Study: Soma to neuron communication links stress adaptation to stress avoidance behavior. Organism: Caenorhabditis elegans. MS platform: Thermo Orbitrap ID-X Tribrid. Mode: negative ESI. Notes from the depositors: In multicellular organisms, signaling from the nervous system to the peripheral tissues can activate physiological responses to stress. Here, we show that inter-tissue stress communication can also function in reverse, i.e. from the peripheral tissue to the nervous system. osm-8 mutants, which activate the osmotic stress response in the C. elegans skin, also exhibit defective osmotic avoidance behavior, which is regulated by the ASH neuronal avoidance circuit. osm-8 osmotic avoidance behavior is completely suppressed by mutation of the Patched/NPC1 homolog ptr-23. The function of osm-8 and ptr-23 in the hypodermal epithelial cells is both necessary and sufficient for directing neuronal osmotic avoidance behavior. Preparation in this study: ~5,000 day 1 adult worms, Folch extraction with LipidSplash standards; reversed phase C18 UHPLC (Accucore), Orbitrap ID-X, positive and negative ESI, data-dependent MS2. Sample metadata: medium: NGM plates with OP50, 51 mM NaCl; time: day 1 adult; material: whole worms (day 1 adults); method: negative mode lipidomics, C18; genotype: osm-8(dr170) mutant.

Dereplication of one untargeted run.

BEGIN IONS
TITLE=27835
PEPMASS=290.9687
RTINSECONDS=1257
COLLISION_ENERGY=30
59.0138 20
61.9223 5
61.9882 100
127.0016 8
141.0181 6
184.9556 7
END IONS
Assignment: Not annotated.

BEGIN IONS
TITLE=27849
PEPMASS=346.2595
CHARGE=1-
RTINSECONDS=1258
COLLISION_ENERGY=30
59.0138 100 C2H3O2-
87.0085 3
235.9738 11
END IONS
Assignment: The ion is C18H36NO5-.
Possible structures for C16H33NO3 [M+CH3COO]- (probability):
  Lauryl diethanolamide, CCCCCCCCCCCC(=O)N(CCO)CCO 28%
  N-[2-(2-hydroxyethoxy)ethyl]dodecanamide, CCCCCCCCCCCC(=O)NCCOCCO 4%
  not listed 68%

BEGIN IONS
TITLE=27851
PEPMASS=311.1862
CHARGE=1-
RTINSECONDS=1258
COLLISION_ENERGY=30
98.0249 43
200.8909 25
223.2073 100 C15H27O- (loss of C2O4)
267.1970 57 C16H27O3- (loss of CO2)
END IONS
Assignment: The ion is C17H27O5-.

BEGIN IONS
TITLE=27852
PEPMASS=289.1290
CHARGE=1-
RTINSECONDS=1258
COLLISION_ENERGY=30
59.0138 100 C2H3O2-
60.0173 10
186.9648 3
203.9733 4
204.9747 9
228.9753 13
229.9816 6
END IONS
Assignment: The ion is C13H21O7-. Another ion of the same compound would help confirm this.

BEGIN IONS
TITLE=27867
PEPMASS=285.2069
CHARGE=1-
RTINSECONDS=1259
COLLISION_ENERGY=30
59.0137 100 C2H3O2-
59.0260 15
121.0292 26 C7H5O2- (loss of C9H24O2)
196.2000 15
225.9803 24
285.2086 39 precursor
END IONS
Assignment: The ion is C16H29O4-.

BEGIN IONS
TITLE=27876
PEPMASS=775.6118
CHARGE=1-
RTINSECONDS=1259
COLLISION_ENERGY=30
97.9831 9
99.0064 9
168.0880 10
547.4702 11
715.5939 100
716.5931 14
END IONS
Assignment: Unknown.

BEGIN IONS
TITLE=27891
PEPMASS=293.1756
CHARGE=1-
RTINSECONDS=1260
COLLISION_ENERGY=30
61.9883 21
192.1164 11 C12H16O2-•
193.1595 100 C13H21O- (loss of C4H4O3)
249.1846 64
293.1756 47 precursor
END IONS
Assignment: The ion is C17H25O4-.

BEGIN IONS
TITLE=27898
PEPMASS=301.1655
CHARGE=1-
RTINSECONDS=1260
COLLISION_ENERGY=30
59.0139 33 C2H3O2-
72.9933 25 C2HO3-
87.0446 12 C4H7O2-
102.9446 10
103.0094 13
110.9020 9
121.0295 100 C7H5O2- (loss of C8H20O4)
187.1518 9
END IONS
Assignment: The ion is C15H25O6-.

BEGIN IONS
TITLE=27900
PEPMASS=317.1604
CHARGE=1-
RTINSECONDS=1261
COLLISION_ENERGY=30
57.0346 18 C3H5O-
59.0138 100 C2H3O2-
73.0294 8 C3H5O2-
87.0086 28 C3H3O3-
95.0501 9 C6H7O-
99.0449 42 C5H7O2-
113.0605 16 C6H9O2-
143.0713 15 C7H11O3- (loss of C8H14O4)
145.0509 7 C6H9O4- (loss of C9H16O3)
226.9858 9
234.9753 8
235.9739 27
257.1403 14 C13H21O5- (loss of C2H4O2)
317.1605 51 precursor
END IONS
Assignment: Tentative composition C15H25O7-.

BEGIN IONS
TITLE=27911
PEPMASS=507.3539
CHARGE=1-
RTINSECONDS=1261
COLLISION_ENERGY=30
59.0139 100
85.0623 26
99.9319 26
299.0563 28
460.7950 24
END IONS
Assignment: Unassigned.

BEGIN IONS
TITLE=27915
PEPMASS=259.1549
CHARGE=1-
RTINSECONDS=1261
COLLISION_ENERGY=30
57.0342 14 C3H5O-
59.0139 22 C2H3O2-
84.8724 14
87.0089 50 C3H3O3- (loss of C10H20O2)
121.0292 100 C7H5O2- (loss of C6H18O3)
123.1387 13
259.1522 29 precursor
END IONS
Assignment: The ion is C13H23O5-.

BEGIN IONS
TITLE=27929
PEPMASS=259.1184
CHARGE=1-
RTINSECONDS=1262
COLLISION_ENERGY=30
59.0138 21 C2H3O2-
87.0089 53 C3H3O3- (loss of C9H16O3)
99.0453 13 C5H7O2- (loss of C7H12O4)
121.0291 100 C7H5O2- (loss of C5H14O4)
175.8960 13
259.1198 65 precursor
END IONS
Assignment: The ion is C12H19O6-.

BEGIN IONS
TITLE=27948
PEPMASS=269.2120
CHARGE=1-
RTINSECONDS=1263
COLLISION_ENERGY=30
54.9182 13
59.0138 16 C2H3O2-
127.0757 13 C7H11O2- (loss of C9H18O)
269.2125 100 precursor
END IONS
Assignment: The ion is C16H29O3-.

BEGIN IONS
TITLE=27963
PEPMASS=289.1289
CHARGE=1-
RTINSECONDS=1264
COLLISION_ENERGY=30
59.0138 100 C2H3O2-
60.0170 10
186.9636 3
203.9732 3
204.9734 10
228.9742 17
229.9817 3
END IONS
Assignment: The ion is C13H21O7-. Another ion of the same compound would help confirm this.

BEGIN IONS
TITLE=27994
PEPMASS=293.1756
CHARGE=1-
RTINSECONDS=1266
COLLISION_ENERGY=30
61.9883 16
63.9141 8
193.1597 100 C13H21O- (loss of C4H4O3)
216.9870 8
236.1058 11 C13H16O4-•
249.1848 57
293.1770 36 precursor
END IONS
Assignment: The ion is C17H25O4-.

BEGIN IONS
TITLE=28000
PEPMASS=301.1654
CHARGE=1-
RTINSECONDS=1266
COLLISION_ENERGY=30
59.0139 32 C2H3O2-
72.9932 14 C2HO3-
113.8517 8
121.0294 100 C7H5O2- (loss of C8H20O4)
248.9717 9
301.1669 13 precursor
END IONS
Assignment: The ion is C15H25O6-.

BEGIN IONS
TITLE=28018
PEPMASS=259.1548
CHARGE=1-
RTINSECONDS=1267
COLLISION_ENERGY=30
59.0141 30 C2H3O2-
85.9374 20
87.0083 33 C3H3O3- (loss of C10H20O2)
99.0457 19 C5H7O2- (loss of C8H16O3)
121.0298 100 C7H5O2- (loss of C6H18O3)
143.0712 31 C7H11O3- (loss of C6H12O2)
259.1524 24 precursor
END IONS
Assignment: The ion is C13H23O5-.

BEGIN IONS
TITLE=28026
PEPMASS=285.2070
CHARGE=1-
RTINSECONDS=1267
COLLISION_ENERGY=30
59.0137 100 C2H3O2-
119.9553 10
121.0287 18 C7H5O2- (loss of C9H24O2)
182.1824 12
225.9802 14
285.2072 44 precursor
END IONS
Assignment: The ion is C16H29O4-.

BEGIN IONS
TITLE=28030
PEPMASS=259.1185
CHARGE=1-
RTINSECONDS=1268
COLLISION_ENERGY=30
59.0140 18 C2H3O2-
87.0088 35 C3H3O3- (loss of C9H16O3)
121.0291 100 C7H5O2- (loss of C5H14O4)
259.1191 53 precursor
END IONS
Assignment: The ion is C12H19O6-.

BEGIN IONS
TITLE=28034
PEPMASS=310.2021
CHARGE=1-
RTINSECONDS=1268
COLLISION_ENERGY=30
61.9883 4
98.0246 100 C4H4NO2-
223.2063 8 C15H27O- (loss of C2HNO3)
248.2018 17 C16H26NO- (loss of CH2O3)
266.2126 19 C16H28NO2- (loss of CO2)
267.1950 4
292.1929 5
END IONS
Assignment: Likely formula C17H29NO4 ([M-H]-, ion C17H28NO4-).

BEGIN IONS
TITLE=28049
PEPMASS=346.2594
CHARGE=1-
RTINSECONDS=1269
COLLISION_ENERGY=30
59.0138 100 C2H3O2-
94.8583 10
95.1071 9
98.0255 9 C4H4NO2-
210.0335 9
235.9755 14
END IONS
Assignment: The ion is C18H36NO5-.

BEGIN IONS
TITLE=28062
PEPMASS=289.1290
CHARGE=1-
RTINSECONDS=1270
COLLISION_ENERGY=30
59.0138 100 C2H3O2-
60.0173 12
186.9639 4
203.9736 4
204.9750 7
228.9750 12
229.9817 3
END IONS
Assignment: The ion is C13H21O7-. Another ion of the same compound would help confirm this.

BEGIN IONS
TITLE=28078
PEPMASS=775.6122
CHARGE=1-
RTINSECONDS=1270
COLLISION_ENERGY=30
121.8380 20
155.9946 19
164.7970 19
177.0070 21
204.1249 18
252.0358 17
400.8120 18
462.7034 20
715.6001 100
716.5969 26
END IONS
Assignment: No confident match or formula.

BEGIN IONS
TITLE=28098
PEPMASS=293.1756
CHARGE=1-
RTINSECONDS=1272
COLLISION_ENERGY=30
59.0138 6 C2H3O2-
61.9883 13
192.1156 10 C12H16O2-•
193.1596 100 C13H21O- (loss of C4H4O3)
194.1630 3
208.0725 5
221.1548 8 C14H21O2- (loss of C3H4O2)
236.1051 10
249.1850 53 C16H25O2- (loss of CO2)
293.1759 50 precursor
END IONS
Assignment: The ion is C17H25O4-.

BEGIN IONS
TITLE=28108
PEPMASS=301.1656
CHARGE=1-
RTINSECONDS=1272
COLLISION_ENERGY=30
59.0136 19 C2H3O2-
72.9933 15 C2HO3-
121.0293 100 C7H5O2- (loss of C8H20O4)
157.0536 8
END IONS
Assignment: The ion is C15H25O6-.

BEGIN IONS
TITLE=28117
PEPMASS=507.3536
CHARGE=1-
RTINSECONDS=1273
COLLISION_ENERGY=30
59.0138 100 C2H3O2-
61.9883 3
121.0298 4 C7H5O2-
405.2856 15 C21H41O7- (loss of C5H10O2)
447.3329 22 C24H47O7- (loss of C2H4O2)
END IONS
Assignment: Level 4: C26H51O9-.

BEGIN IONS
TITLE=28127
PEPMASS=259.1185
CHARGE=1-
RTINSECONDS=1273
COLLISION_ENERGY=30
59.0141 16 C2H3O2-
87.0087 30 C3H3O3- (loss of C9H16O3)
103.0719 11
121.0296 100 C7H5O2- (loss of C5H14O4)
138.0580 11
259.1188 38 precursor
END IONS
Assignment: The ion is C12H19O6-.

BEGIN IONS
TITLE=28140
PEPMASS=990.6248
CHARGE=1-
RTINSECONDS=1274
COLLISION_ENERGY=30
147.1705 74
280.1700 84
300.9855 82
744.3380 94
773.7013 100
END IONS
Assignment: No annotation.

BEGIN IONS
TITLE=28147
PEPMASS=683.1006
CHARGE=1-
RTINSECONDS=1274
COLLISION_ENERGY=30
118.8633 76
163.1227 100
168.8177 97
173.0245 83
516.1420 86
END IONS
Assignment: No annotation.

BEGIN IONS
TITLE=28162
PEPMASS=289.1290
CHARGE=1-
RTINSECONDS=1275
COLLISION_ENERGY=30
59.0138 100 C2H3O2-
60.0170 9
186.9642 6
204.9731 8
228.9749 15
229.9813 3
END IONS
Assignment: The ion is C13H21O7-. Another ion of the same compound would help confirm this.

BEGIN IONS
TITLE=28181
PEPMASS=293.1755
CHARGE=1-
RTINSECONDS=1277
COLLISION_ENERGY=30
59.0138 6 C2H3O2-
61.9882 17
112.9854 5
192.1155 11 C12H16O2-•
193.1596 100 C13H21O- (loss of C4H4O3)
194.1637 4
208.0730 4
221.1545 8 C14H21O2- (loss of C3H4O2)
236.1052 9
249.1850 54 C16H25O2- (loss of CO2)
293.1761 54 precursor
END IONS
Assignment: The ion is C17H25O4-.

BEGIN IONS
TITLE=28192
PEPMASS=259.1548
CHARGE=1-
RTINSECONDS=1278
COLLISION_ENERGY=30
59.0138 20 C2H3O2-
81.9010 14
87.0085 19 C3H3O3- (loss of C10H20O2)
121.0292 100 C7H5O2- (loss of C6H18O3)
123.0547 13
END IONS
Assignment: The ion is C13H23O5-.

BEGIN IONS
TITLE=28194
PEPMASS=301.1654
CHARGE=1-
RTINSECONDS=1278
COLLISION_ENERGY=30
59.0137 16 C2H3O2-
72.9931 15 C2HO3-
108.8783 7
121.0293 100 C7H5O2- (loss of C8H20O4)
301.1665 13 precursor
END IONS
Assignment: The ion is C15H25O6-.
